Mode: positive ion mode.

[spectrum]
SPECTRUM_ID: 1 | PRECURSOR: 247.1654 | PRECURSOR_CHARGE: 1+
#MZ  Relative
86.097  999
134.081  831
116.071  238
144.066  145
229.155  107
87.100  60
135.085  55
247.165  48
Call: C11H23N2O4+; most likely C11H22N2O4 as [M+H]+. No structure assigned. Class: Carboxylic acids and derivatives. Observed at 1.0 min.
Peak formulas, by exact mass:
- 247.165 = C11H23N2O4+ precursor
- 229.155 = C11H21N2O3+ (H2O lost)
- 144.066 = C6H10NO3+
- 134.081 = C5H12NO3+
- 116.071 = C5H10NO2+
- 86.097 = C5H12N+
Chance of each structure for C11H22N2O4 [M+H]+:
- 0.10 CCC(C)C(N)C(=O)NC(C(=O)OC)C(C)O (in silico)
- 0.90 not listed

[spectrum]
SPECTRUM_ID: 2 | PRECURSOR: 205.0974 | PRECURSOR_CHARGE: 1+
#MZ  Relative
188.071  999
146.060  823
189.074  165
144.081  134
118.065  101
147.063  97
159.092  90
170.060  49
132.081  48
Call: Neutral formula C11H12N2O2 ([M+H]+); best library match Tryptophan, SMILES NC(Cc1c[nH]c2ccccc12)C(=O)O. Could also be O=C(O)CNCc1c[nH]c2ccccc12. Class: Organoheterocyclic compounds > Indoles and derivatives. Observed at 1.0 min.
Peak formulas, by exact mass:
- 188.071 = C11H10NO2+ (NH3 lost)
- 170.060 = C11H8NO+ (H2O + NH3 lost)
- 159.092 = C10H11N2+ (CH2O2 lost)
- 146.060 = C9H8NO+ (C2H5NO lost)
- 144.081 = C10H10N+ (CH3NO2 lost)
- 132.081 = C9H10N+ (C2H3NO2 lost)
- 118.065 = C8H8N+ (C3H5NO2 lost)

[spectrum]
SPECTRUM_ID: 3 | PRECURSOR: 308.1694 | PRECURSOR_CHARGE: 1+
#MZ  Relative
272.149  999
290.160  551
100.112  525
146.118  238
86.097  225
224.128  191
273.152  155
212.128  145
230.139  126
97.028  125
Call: Best ion formula, uncertain: C13H26NO7+. Observed at 1.1 min.
Peak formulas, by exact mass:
- 290.160 = C13H24NO6+ (H2O lost)
- 272.149 = C13H22NO5+ (2 H2O lost)
- 230.139 = C11H20NO4+ (C2H6O3 lost)
- 224.128 = C12H18NO3+ (CH8O4 lost)
- 212.128 = C11H18NO3+ (C2H8O4 lost)
- 146.118 = C7H16NO2+
- 100.112 = C6H14N+
- 97.028 = C5H5O2+
- 86.097 = C5H12N+

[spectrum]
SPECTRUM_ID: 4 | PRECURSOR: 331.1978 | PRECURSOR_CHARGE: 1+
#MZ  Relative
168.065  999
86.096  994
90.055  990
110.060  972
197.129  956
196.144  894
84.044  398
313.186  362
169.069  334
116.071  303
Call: C14H27N4O5+; most likely C14H26N4O5 as [M+H]+. No structure assigned. Observed at 1.2 min.
Peak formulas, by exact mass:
- 313.186 = C14H25N4O4+ (H2O lost)
- 197.129 = C10H17N2O2+
- 196.144 = C10H18N3O+
- 168.065 = C8H10NO3+
- 116.071 = C5H10NO2+
- 110.060 = C6H8NO+
- 90.055 = C3H8NO2+
- 86.096 = C5H12N+
- 84.044 = C4H6NO+

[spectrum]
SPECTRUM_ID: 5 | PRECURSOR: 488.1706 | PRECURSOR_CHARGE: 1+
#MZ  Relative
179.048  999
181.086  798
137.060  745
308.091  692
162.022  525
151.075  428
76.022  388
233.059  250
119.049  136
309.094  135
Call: C20H30N3O9S+; most likely C20H29N3O9S as [M+H]+. No structure assigned. Class: Carboxylic acids and derivatives. Observed at 1.2 min.
Peak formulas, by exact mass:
- 181.086 = C10H13O3+
- 162.022 = C5H8NO3S+
- 151.075 = C9H11O2+
- 137.060 = C8H9O2+
- 119.049 = C8H7O+
- 76.022 = C2H6NS+
Chance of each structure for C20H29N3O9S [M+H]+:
- 0.18 COc1cc(C(CCO)SCC(NC(=O)CCC(N)C(=O)O)C(=O)NCC(=O)O)ccc1O (in silico)
- 0.06 COc1cc(CC(CO)SCC(NC(=O)CCC(N)C(=O)O)C(=O)NCC(=O)O)ccc1O
- 0.76 not listed

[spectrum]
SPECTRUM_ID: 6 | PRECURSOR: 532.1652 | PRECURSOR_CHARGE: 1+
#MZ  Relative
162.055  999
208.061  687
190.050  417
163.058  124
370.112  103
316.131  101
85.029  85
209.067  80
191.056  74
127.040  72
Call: C22H30NO14+; most likely C22H29NO14 as [M+H]+. No structure assigned. Observed at 1.2 min.
Peak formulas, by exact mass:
- 370.112 = C16H20NO9+
- 316.131 = C21H18NO2+
- 208.061 = C10H10NO4+
- 190.050 = C10H8NO3+
- 162.055 = C9H8NO2+
- 85.029 = C4H5O2+

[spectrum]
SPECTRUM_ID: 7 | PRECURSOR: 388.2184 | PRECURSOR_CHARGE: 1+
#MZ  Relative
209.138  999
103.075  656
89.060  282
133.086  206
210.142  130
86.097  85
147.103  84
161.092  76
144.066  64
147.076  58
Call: C15H34NO10+; most likely C15H30O10 as [M+NH4]+. No structure assigned. Class: Organooxygen compounds. Observed at 1.2 min.
Peak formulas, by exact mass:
- 209.138 = C9H21O5+
- 133.086 = C6H13O3+
- 103.075 = C5H11O2+
- 89.060 = C4H9O2+
Chance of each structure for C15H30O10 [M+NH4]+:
- 0.22 COCCOCCOCCOCCOC1OC(CO)C(O)C(O)C1O (in silico)
- 0.78 not listed

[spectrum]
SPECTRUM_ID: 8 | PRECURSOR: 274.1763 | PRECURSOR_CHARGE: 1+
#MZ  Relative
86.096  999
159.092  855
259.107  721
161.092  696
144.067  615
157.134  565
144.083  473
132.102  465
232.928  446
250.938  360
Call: C12H24N3O4+; most likely C12H23N3O4 as [M+H]+. No structure assigned. Observed at 1.2 min.
Peak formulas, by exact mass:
- 161.092 = C6H13N2O3+
- 159.092 = C10H11N2+
- 157.134 = C8H17N2O+
- 144.067 = C9H8N2+•
- 132.102 = C6H14NO2+
- 86.096 = C5H12N+

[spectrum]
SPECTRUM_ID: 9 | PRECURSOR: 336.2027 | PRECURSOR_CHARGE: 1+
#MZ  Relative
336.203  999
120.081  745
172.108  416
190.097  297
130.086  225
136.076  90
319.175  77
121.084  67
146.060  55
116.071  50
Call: C16H26N5O3+; most likely C16H25N5O3 as [M+H]+. No structure assigned. Class: Carboxylic acids and derivatives. Observed at 1.2 min.
Peak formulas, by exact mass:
- 336.203 = C16H26N5O3+ precursor
- 319.175 = C16H23N4O3+ (NH3 lost)
- 190.097 = C10H12N3O+
- 172.108 = C7H14N3O2+
- 146.060 = C9H8NO+
- 136.076 = C8H10NO+
- 130.086 = C6H12NO2+
- 120.081 = C8H10N+
- 116.071 = C5H10NO2+
Chance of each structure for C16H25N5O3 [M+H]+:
- 0.09 COC(=O)C(CCCNC(=N)N)NC(=O)C(N)Cc1ccccc1 (in silico)
- 0.04 N=C(N)NCCCCC(NC(=O)C(N)Cc1ccccc1)C(=O)O (in silico)
- 0.87 not listed

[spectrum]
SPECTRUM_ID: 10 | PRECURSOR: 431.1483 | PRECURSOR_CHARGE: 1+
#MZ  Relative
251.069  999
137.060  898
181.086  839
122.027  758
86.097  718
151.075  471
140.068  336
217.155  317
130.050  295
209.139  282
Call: C18H27N2O8S+; most likely C18H26N2O8S as [M+H]+. No structure assigned. Class: Carboxylic acids and derivatives. Observed at 1.2 min.
Peak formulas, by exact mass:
- 217.155 = C10H21N2O3+
- 209.139 = C9H21O5+
- 181.086 = C10H13O3+
- 151.075 = C9H11O2+
- 137.060 = C8H9O2+
- 130.050 = C5H8NO3+
- 122.027 = C3H8NO2S+
- 86.097 = C5H12N+
Chance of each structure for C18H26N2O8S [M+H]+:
- 0.11 COc1cc(C(CCO)SCC(NC(=O)CCC(N)C(=O)O)C(=O)O)ccc1O (in silico)
- 0.89 not listed

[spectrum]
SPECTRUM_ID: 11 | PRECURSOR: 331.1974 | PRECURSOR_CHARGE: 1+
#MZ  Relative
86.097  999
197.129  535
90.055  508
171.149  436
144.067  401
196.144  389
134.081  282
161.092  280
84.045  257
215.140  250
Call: C14H27N4O5+; most likely C14H26N4O5 as [M+H]+. No structure assigned. Observed at 1.2 min.
Peak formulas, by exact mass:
- 215.140 = C10H19N2O3+
- 197.129 = C10H17N2O2+
- 196.144 = C10H18N3O+
- 171.149 = C9H19N2O+
- 161.092 = C6H13N2O3+
- 144.067 = C9H8N2+•
- 134.081 = C5H12NO3+
- 90.055 = C3H8NO2+
- 86.097 = C5H12N+
- 84.045 = C4H6NO+

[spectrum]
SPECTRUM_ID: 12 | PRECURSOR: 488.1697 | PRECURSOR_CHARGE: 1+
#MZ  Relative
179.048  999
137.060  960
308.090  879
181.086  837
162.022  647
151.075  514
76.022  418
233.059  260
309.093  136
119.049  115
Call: C20H30N3O9S+; most likely C20H29N3O9S as [M+H]+. No structure assigned. Class: Carboxylic acids and derivatives. Observed at 1.3 min.
Peak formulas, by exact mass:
- 181.086 = C10H13O3+
- 162.022 = C5H8NO3S+
- 151.075 = C9H11O2+
- 137.060 = C8H9O2+
- 119.049 = C8H7O+
- 76.022 = C2H6NS+
Chance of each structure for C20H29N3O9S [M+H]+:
- 0.18 COc1cc(C(CCO)SCC(NC(=O)CCC(N)C(=O)O)C(=O)NCC(=O)O)ccc1O (in silico)
- 0.06 COc1cc(CC(CO)SCC(NC(=O)CCC(N)C(=O)O)C(=O)NCC(=O)O)ccc1O
- 0.76 not listed

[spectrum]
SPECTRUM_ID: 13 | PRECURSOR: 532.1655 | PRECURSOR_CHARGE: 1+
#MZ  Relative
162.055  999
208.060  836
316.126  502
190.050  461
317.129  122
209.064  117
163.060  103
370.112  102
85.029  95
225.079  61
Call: C22H30NO14+; most likely C22H29NO14 as [M+H]+. No structure assigned. Observed at 1.3 min.
Peak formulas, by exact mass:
- 370.112 = C16H20NO9+
- 208.060 = C10H10NO4+
- 190.050 = C10H8NO3+
- 162.055 = C9H8NO2+
- 85.029 = C4H5O2+

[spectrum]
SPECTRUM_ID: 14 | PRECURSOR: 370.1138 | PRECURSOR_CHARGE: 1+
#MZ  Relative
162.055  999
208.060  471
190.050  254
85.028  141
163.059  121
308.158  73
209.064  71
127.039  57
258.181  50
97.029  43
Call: C16H20NO9+; most likely C16H19NO9 as [M+H]+. No structure assigned. Observed at 1.3 min.
Peak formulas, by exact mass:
- 208.060 = C10H10NO4+
- 190.050 = C10H8NO3+
- 162.055 = C9H8NO2+
- 127.039 = C6H7O3+
- 97.029 = C5H5O2+
- 85.028 = C4H5O2+
Chance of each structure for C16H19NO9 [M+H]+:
- 0.15 7-hydroxy-2-oxindole-3-acetic acid beta-glucoside, O=C(O)CC1C(=O)Nc2c(OC3OC(CO)C(O)C(O)C3O)cccc21
- 0.85 not listed

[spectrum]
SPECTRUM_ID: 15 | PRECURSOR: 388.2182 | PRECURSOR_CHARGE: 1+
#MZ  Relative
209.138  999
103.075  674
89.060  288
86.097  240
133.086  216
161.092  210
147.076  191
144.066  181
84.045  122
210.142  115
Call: Composition C15H34NO10+; not identified further. Class: Organooxygen compounds. Observed at 1.3 min.
Peak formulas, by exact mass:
- 209.138 = C9H21O5+
- 133.086 = C6H13O3+
- 103.075 = C5H11O2+
- 89.060 = C4H9O2+

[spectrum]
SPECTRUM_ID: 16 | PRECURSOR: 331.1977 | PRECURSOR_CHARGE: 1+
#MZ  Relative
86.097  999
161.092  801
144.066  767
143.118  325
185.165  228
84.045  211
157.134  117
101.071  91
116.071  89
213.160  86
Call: C14H27N4O5+; most likely C14H26N4O5 as [M+H]+. No structure assigned. Observed at 1.4 min.
Peak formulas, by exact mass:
- 213.160 = C11H21N2O2+
- 185.165 = C10H21N2O+
- 161.092 = C6H13N2O3+
- 157.134 = C8H17N2O+
- 144.066 = C6H10NO3+
- 143.118 = C7H15N2O+
- 116.071 = C5H10NO2+
- 101.071 = C4H9N2O+
- 86.097 = C5H12N+
- 84.045 = C4H6NO+

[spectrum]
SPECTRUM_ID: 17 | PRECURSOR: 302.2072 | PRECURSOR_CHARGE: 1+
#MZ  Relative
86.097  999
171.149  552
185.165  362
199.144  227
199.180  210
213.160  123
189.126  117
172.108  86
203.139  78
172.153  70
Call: C14H28N3O4+; most likely C14H27N3O4 as [M+H]+. No structure assigned. Class: Polypeptides. Observed at 1.4 min.
Peak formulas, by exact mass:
- 213.160 = C11H21N2O2+ (C3H7NO2 lost)
- 203.139 = C9H19N2O3+ (C5H9NO lost)
- 199.180 = C11H23N2O+
- 199.144 = C10H19N2O2+
- 189.126 = C11H15N3+•
- 185.165 = C10H21N2O+
- 172.108 = C7H14N3O2+
- 171.149 = C9H19N2O+
- 86.097 = C5H12N+

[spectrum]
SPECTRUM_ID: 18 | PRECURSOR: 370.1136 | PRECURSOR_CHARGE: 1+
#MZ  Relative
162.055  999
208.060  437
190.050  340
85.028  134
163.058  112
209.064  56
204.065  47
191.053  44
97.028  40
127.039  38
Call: C16H20NO9+; most likely C16H19NO9 as [M+H]+. No structure assigned. Class: Indoles and derivatives. Observed at 1.4 min.
Peak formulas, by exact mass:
- 208.060 = C10H10NO4+
- 204.065 = C11H10NO3+
- 190.050 = C10H8NO3+
- 162.055 = C9H8NO2+
- 85.028 = C4H5O2+
Chance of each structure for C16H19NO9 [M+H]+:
- 0.15 7-hydroxy-2-oxindole-3-acetic acid beta-glucoside, O=C(O)CC1C(=O)Nc2c(OC3OC(CO)C(O)C(O)C3O)cccc21
- 0.85 not listed

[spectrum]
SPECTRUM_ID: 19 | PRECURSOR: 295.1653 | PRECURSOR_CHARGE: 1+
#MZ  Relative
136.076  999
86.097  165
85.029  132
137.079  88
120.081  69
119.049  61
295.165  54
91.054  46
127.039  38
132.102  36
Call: Neutral formula C15H22N2O4 ([M+H]+); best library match H-Tyr-Leu-OH, SMILES CC(C)CC(NC(=O)C(N)Cc1ccc(O)cc1)C(=O)O. Could also be H-Tyr-Ile-OH (CCC(C)C(NC(=O)C(N)Cc1ccc(O)cc1)C(=O)O). Belongs to Organic acids and derivatives > Carboxylic acids and derivatives. Observed at 1.5 min.
Peak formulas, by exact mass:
- 295.165 = C15H23N2O4+ precursor
- 136.076 = C8H10NO+
- 132.102 = C6H14NO2+
- 120.081 = C8H10N+
- 119.049 = C8H7O+
- 91.054 = C7H7+
- 86.097 = C5H12N+

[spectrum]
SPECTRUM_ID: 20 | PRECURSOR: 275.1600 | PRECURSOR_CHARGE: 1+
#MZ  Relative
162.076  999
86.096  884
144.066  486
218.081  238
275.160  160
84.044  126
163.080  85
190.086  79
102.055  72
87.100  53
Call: C12H23N2O5+; most likely C12H22N2O5 as [M+H]+. No structure assigned. Class: Carboxylic acids and derivatives. Observed at 1.5 min.
Peak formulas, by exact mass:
- 275.160 = C12H23N2O5+ precursor
- 190.086 = C11H12NO2+ (CH11NO3 lost)
- 162.076 = C6H12NO4+
- 144.066 = C6H10NO3+
- 102.055 = C4H8NO2+
- 86.096 = C5H12N+
- 84.044 = C4H6NO+

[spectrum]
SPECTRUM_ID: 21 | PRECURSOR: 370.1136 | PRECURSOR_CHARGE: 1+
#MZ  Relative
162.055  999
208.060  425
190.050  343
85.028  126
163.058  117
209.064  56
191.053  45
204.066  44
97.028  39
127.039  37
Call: C16H20NO9+; most likely C16H19NO9 as [M+H]+. No structure assigned. Class: Indoles and derivatives. Observed at 1.5 min.
Peak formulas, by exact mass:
- 208.060 = C10H10NO4+
- 204.066 = C11H10NO3+
- 190.050 = C10H8NO3+
- 162.055 = C9H8NO2+
- 85.028 = C4H5O2+
Chance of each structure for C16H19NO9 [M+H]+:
- 0.15 7-hydroxy-2-oxindole-3-acetic acid beta-glucoside, O=C(O)CC1C(=O)Nc2c(OC3OC(CO)C(O)C(O)C3O)cccc21
- 0.85 not listed

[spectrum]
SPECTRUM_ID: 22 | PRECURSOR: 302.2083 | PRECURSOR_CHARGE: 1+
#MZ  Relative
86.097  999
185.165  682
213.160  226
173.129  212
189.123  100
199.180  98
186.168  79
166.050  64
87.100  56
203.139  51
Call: C14H28N3O4+; most likely C14H27N3O4 as [M+H]+. No structure assigned. Class: Polypeptides. Observed at 1.6 min.
Peak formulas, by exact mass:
- 213.160 = C11H21N2O2+ (C3H7NO2 lost)
- 203.139 = C9H19N2O3+ (C5H9NO lost)
- 199.180 = C11H23N2O+
- 189.123 = C8H17N2O3+
- 185.165 = C10H21N2O+
- 173.129 = C8H17N2O2+
- 166.050 = C8H8NO3+
- 86.097 = C5H12N+

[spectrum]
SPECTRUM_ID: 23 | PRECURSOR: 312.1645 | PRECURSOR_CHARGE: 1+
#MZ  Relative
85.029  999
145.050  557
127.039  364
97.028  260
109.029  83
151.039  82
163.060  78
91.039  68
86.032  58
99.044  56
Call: C12H26NO8+; most likely C12H22O8 as [M+NH4]+. No structure assigned. Observed at 1.6 min.
Peak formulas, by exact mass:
- 163.060 = C6H11O5+
- 151.039 = C8H7O3+
- 145.050 = C6H9O4+
- 127.039 = C6H7O3+
- 109.029 = C6H5O2+
- 99.044 = C5H7O2+
- 97.028 = C5H5O2+
- 91.039 = C3H7O3+
- 85.029 = C4H5O2+

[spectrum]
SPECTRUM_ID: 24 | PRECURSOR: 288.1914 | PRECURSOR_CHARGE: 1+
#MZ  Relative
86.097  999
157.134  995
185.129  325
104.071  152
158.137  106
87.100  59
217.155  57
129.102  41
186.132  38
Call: C13H26N3O4+; most likely C13H25N3O4 as [M+H]+. No structure assigned. Class: Polypeptides. Observed at 1.7 min.
Peak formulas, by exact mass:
- 217.155 = C10H21N2O3+ (C3H5NO lost)
- 185.129 = C9H17N2O2+
- 157.134 = C8H17N2O+
- 129.102 = C6H13N2O+
- 104.071 = C4H10NO2+
- 86.097 = C5H12N+

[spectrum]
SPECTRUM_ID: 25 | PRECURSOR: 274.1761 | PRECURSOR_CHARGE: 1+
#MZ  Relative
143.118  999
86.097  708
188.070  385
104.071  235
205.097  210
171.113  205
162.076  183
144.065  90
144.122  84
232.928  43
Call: C12H24N3O4+; most likely C12H23N3O4 as [M+H]+. No structure assigned. Observed at 1.7 min.
Peak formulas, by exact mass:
- 171.113 = C8H15N2O2+
- 162.076 = C6H12NO4+
- 144.065 = C6H10NO3+
- 143.118 = C7H15N2O+
- 104.071 = C4H10NO2+
- 86.097 = C5H12N+

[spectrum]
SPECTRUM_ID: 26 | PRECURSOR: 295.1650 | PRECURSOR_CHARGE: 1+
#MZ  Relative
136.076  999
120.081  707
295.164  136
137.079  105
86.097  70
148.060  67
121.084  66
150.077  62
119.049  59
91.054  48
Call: C15H22N2O4, [M+H]+: H-Tyr-Leu-OH or an isomer (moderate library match). CC(C)CC(NC(=O)C(N)Cc1ccc(O)cc1)C(=O)O. Belongs to Organic acids and derivatives > Carboxylic acids and derivatives. Observed at 1.7 min.
Peak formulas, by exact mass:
- 295.164 = C15H23N2O4+ precursor
- 136.076 = C8H10NO+
- 120.081 = C8H10N+
- 119.049 = C8H7O+
- 91.054 = C7H7+
- 86.097 = C5H12N+

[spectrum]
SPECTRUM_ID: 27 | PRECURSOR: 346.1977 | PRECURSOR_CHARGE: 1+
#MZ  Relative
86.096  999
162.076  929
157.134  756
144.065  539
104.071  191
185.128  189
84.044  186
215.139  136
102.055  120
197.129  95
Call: C15H28N3O6+; most likely C15H27N3O6 as [M+H]+. No structure assigned. Observed at 1.7 min.
Peak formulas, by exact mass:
- 215.139 = C10H19N2O3+
- 197.129 = C10H17N2O2+
- 185.128 = C9H17N2O2+
- 162.076 = C6H12NO4+
- 157.134 = C8H17N2O+
- 144.065 = C6H10NO3+
- 104.071 = C4H10NO2+
- 102.055 = C4H8NO2+
- 86.096 = C5H12N+
- 84.044 = C4H6NO+

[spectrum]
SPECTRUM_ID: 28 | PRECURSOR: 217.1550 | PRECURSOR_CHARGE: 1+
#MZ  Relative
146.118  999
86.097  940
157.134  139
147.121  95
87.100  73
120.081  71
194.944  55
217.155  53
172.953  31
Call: C10H21N2O3+; most likely C10H20N2O3 as [M+H]+. No structure assigned. Class: Carboxylic acids and derivatives. Observed at 1.8 min.
Peak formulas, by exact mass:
- 217.155 = C10H21N2O3+ precursor
- 157.134 = C8H17N2O+ (C2H4O2 lost)
- 146.118 = C7H16NO2+ (C3H5NO lost)
- 120.081 = C8H10N+ (C2H11NO3 lost)
- 86.097 = C5H12N+

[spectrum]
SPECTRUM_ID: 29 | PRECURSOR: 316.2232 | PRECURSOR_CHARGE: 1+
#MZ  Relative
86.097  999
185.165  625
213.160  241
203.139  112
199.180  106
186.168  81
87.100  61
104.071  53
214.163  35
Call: C15H30N3O4+; most likely C15H29N3O4 as [M+H]+. No structure assigned. Class: Polypeptides. Observed at 1.9 min.
Peak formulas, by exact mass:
- 213.160 = C11H21N2O2+
- 203.139 = C9H19N2O3+
- 199.180 = C11H23N2O+
- 185.165 = C10H21N2O+
- 104.071 = C4H10NO2+
- 86.097 = C5H12N+

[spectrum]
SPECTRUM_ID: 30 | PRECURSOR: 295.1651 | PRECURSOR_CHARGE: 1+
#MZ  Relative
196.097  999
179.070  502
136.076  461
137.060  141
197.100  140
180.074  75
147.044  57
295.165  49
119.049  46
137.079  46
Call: C15H23N2O4+; most likely C15H22N2O4 as [M+H]+. No structure assigned. Class: Carboxylic acids and derivatives. Observed at 1.9 min.
Peak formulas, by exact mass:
- 295.165 = C15H23N2O4+ precursor
- 196.097 = C10H14NO3+ (C5H9NO lost)
- 179.070 = C10H11O3+
- 147.044 = C9H7O2+
- 137.060 = C8H9O2+
- 136.076 = C8H10NO+
- 119.049 = C8H7O+
Chance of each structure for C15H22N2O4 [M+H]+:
- 0.18 COC(=O)C(Cc1ccc(O)cc1)NC(=O)C(N)C(C)C
- 0.82 not listed

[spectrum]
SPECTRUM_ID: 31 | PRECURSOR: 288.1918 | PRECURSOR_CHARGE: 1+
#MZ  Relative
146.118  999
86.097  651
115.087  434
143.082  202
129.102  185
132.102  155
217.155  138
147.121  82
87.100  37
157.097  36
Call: C13H26N3O4+; most likely C13H25N3O4 as [M+H]+. No structure assigned. Class: Polypeptides. Observed at 2.0 min.
Peak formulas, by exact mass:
- 217.155 = C10H21N2O3+ (C3H5NO lost)
- 146.118 = C7H16NO2+
- 143.082 = C6H11N2O2+
- 132.102 = C6H14NO2+
- 129.102 = C6H13N2O+
- 115.087 = C5H11N2O+
- 86.097 = C5H12N+
Chance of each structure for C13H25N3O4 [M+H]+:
- 0.12 COC(=O)C(CC(C)C)NC(=O)C(C)NC(=O)C(C)N (in silico)
- 0.04 CCC(C)C(NC(=O)C(C)NC(=O)C(C)N)C(=O)OC (in silico)
- 0.84 not listed

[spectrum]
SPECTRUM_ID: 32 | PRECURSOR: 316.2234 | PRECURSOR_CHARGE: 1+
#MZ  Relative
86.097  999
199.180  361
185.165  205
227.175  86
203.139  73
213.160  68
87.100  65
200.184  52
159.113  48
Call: C15H30N3O4+; most likely C15H29N3O4 as [M+H]+. No structure assigned. Class: Polypeptides. Observed at 2.0 min.
Peak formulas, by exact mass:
- 227.175 = C12H23N2O2+ (C3H7NO2 lost)
- 213.160 = C11H21N2O2+
- 203.139 = C9H19N2O3+
- 199.180 = C11H23N2O+
- 185.165 = C10H21N2O+
- 159.113 = C7H15N2O2+
- 86.097 = C5H12N+

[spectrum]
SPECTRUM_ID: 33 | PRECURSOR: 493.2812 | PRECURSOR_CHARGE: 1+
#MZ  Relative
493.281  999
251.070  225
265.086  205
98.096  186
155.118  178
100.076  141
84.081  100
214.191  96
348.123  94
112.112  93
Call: C28H37N4O4+; most likely C28H36N4O4 as [M+H]+. No structure assigned. Observed at 2.0 min.
Peak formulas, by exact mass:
- 493.281 = C28H37N4O4+ precursor
- 348.123 = C21H18NO4+
- 265.086 = C17H13O3+
- 251.070 = C16H11O3+
- 214.191 = C11H24N3O+
- 155.118 = C8H15N2O+
- 112.112 = C7H14N+
- 100.076 = C5H10NO+
- 98.096 = C6H12N+
- 84.081 = C5H10N+
Chance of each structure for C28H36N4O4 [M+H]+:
- 0.28 O=C1C2c3cc(ccc3OC2c2ccc(O)cc2)C2CC(O)=NCCCN1CCCCNCCCN2
- 0.17 O=C1CC2NCCCNCCCCN(CCCN1)C(=O)C=Cc1ccc(O)c(c1)Oc1ccc2cc1
- 0.05 O=C1CC2NCCCCNCCCN(CCCN1)C(=O)C1c3cc2ccc3OC1c1ccc(O)cc1
- 0.04 O=C1CC2NCCCNCCCCN(CCCN1)C(=O)C1c3c(cccc32)OC1c1ccc(O)cc1
- 0.46 not listed

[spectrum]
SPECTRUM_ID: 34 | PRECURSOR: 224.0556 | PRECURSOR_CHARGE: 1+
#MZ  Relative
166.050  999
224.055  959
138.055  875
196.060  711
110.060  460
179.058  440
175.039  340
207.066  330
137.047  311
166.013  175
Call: Composition C10H10NO5+; not identified further. Observed at 2.1 min.
Peak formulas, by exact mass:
- 224.055 = C10H10NO5+ precursor
- 196.060 = C9H10NO4+ (CO lost)
- 179.058 = C9H9NO3+•
- 166.050 = C8H8NO3+ (C2H2O2 lost)
- 166.013 = C7H4NO4+ (C3H6O lost)
- 138.055 = C7H8NO2+ (C3H2O3 lost)
- 137.047 = C7H7NO2+•
- 110.060 = C6H8NO+
Chance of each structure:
- 0.07 6,7-dimethoxy-4H-1,4-benzoxazine-2,3-dione, COc1cc2[nH]c(=O)c(=O)oc2cc1OC as [M+H]+
- 0.06 2,4-Dihydroxy-7,8-dimethoxy-2H-1,4-benzoxazin-3(4H)-one, COc1ccc2c(c1OC)OC(O)C(=O)N2O as [M+H-H2O]+
- 0.87 not listed

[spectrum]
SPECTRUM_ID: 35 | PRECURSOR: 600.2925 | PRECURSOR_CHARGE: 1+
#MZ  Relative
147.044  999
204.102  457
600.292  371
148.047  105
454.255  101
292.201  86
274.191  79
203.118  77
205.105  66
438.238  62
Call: Level 3: related to the [M+H]+ ion of Dicoumaroyl Spermidine, O=C(C=Cc1ccc(O)cc1)NCCCCNCCCNC(=O)C=Cc1ccc(O)cc1, with +C6H10O5 (+162.0528 Da). (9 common, 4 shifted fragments) Formula C31H41N3O9, [M+H]+. The scaffold is a hypothesis. Observed at 2.1 min.
Peak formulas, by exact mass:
- 600.292 = C31H42N3O9+ precursor
- 454.255 = C22H36N3O7+
- 438.238 = C25H32N3O4+
- 292.201 = C16H26N3O2+
- 274.191 = C16H24N3O+
- 204.102 = C12H14NO2+
- 203.118 = C12H15N2O+
- 147.044 = C9H7O2+

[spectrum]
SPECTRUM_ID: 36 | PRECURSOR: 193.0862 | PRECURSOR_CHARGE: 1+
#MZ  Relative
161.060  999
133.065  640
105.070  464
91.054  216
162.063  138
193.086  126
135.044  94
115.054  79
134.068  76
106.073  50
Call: Composition C11H13O3+; not identified further. Class: Phenols. Possibly formed in the source. Observed at 2.2 min.
Peak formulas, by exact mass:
- 193.086 = C11H13O3+ precursor
- 161.060 = C10H9O2+ (CH4O lost)
- 135.044 = C8H7O2+ (C3H6O lost)
- 133.065 = C9H9O+ (C2H4O2 lost)
- 115.054 = C9H7+ (C2H6O3 lost)
- 105.070 = C8H9+ (C3H4O3 lost)
- 91.054 = C7H7+

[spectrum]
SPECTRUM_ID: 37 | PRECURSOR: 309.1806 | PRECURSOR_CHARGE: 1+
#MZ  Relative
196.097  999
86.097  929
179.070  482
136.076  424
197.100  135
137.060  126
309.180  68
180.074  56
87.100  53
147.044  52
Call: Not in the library, but it fragments like Ile-Tyr (CCC(C)C(N)C(=O)NC(Cc1ccc(O)cc1)C(=O)O) offset by +14.0157 = +CH2. 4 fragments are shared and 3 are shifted. Ion C16H25N2O4+, neutral C16H24N2O4. Likely change: one more CH2 (methylated form or homolog). Treat the relationship as a lead only. Observed at 2.3 min.
Peak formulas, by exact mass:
- 309.180 = C16H25N2O4+ precursor
- 196.097 = C10H14NO3+
- 179.070 = C10H11O3+
- 147.044 = C9H7O2+
- 137.060 = C8H9O2+
- 136.076 = C8H10NO+
- 86.097 = C5H12N+

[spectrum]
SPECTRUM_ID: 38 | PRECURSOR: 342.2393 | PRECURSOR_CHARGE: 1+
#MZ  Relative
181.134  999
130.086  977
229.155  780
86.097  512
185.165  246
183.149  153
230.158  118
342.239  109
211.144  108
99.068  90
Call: C17H32N3O4+; most likely C17H31N3O4 as [M+H]+. No structure assigned. Class: Carboxylic acids and derivatives. Observed at 2.3 min.
Peak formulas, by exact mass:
- 342.239 = C17H32N3O4+ precursor
- 229.155 = C11H21N2O3+
- 211.144 = C11H19N2O2+
- 185.165 = C10H21N2O+
- 183.149 = C10H19N2O+
- 181.134 = C10H17N2O+
- 130.086 = C6H12NO2+
- 86.097 = C5H12N+

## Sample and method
Source: Zea mays
MS platform: Q-Exactive
Preparation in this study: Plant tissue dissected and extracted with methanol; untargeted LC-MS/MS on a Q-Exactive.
Extract: methanol
Material: corn plant tissue
Treatment: untreated control
Project: Corn-Bacillus Interaction V
Keywords: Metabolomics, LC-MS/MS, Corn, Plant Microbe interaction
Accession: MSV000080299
